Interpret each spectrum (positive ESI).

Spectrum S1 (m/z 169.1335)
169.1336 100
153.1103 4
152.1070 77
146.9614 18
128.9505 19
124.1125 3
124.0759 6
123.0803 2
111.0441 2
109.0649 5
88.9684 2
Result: The ion is C9H17N2O+. Estimated probability 0.98. Observed at 69 s.
Annotated peaks: m/z 169.1336 C9H17N2O+ precursor | m/z 152.1070 C9H14NO+ (loss of NH3) | m/z 124.0759 C7H10NO+ (loss of C2H7N) | m/z 109.0649 C7H9O+ (loss of C2H8N2)

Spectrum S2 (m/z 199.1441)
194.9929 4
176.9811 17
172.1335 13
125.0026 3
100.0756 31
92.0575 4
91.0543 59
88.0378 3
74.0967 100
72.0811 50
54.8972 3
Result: The ion is C10H19N2O2+. Estimated probability 0.92. Observed at 164 s.
Annotated peaks: m/z 172.1335 C9H18NO2+ (loss of HCN) | m/z 100.0756 C5H10NO+ (loss of C5H9NO) | m/z 91.0543 C7H7+ (loss of C3H12N2O2) | m/z 74.0967 C4H12N+ (loss of C6H7NO2) | m/z 72.0811 C4H10N+ (loss of C6H9NO2)

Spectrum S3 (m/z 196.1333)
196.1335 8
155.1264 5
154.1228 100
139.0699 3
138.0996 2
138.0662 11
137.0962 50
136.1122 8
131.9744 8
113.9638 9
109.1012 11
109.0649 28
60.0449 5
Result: The ion is C11H18NO2+. Estimated probability 1.00. Observed at 170 s.
Annotated peaks: m/z 196.1335 C11H18NO2+ precursor | m/z 154.1228 C9H16NO+ (loss of C2H2O) | m/z 137.0962 C9H13O+ (loss of C2H5NO) | m/z 136.1122 C9H14N+ (loss of C2H4O2) | m/z 109.1012 C8H13+ (loss of C3H5NO2) | m/z 109.0649 C7H9O+ (loss of C4H9NO) | m/z 60.0449 C2H6NO+ (loss of C9H12O)

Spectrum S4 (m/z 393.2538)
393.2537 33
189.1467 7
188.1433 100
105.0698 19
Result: C25H33N2O2+; most likely C25H32N2O2 as [M+H]+. No structure assigned. Estimated probability 0.95. Observed at 233 s.
Annotated peaks: m/z 393.2537 C25H33N2O2+ precursor | m/z 188.1433 C13H18N+ | m/z 105.0698 C8H9+
Candidates for C25H32N2O2 [M+H]+, with the chance of each: O=C(C1CCCC1O)N(c1ccccc1)C1CCN(CCc2ccccc2)CC1 (in silico): 8% | O=C(C1CCCC1)N(c1ccc(O)cc1)C1CCN(CCc2ccccc2)CC1 (in silico): 6% | O=C(C1CCC(O)C1)N(c1ccccc1)C1CCN(CCc2ccccc2)CC1 (in silico): 5% | O=C(C1CCCC1)N(c1ccccc1O)C1CCN(CCc2ccccc2)CC1 (in silico): 3% | other: 78%

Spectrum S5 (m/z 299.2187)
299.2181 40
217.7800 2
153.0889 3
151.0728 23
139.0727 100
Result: C13H27N6O2+; most likely C13H26N6O2 as [M+H]+. No structure assigned. Likely class: Triazines. Estimated probability 0.98. Observed at 247 s.
Candidates for C13H26N6O2 [M+H]+, with the chance of each: 2-N,4-N-bis(butoxymethyl)-1,3,5-triazine-2,4,6-triamine, CCCCOCNc1nc(N)nc(NCOCCCC)n1: 42% | 2-N,2-N-bis(butoxymethyl)-1,3,5-triazine-2,4,6-triamine, CCCCOCN(COCCCC)c1nc(N)nc(N)n1: 22% | other: 36%

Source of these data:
MS platform: Q Exactive
This injection: run type: standard; method: C18 reverse phase, positive ESI, Q Exactive
Title: ONR Primary Bile acids
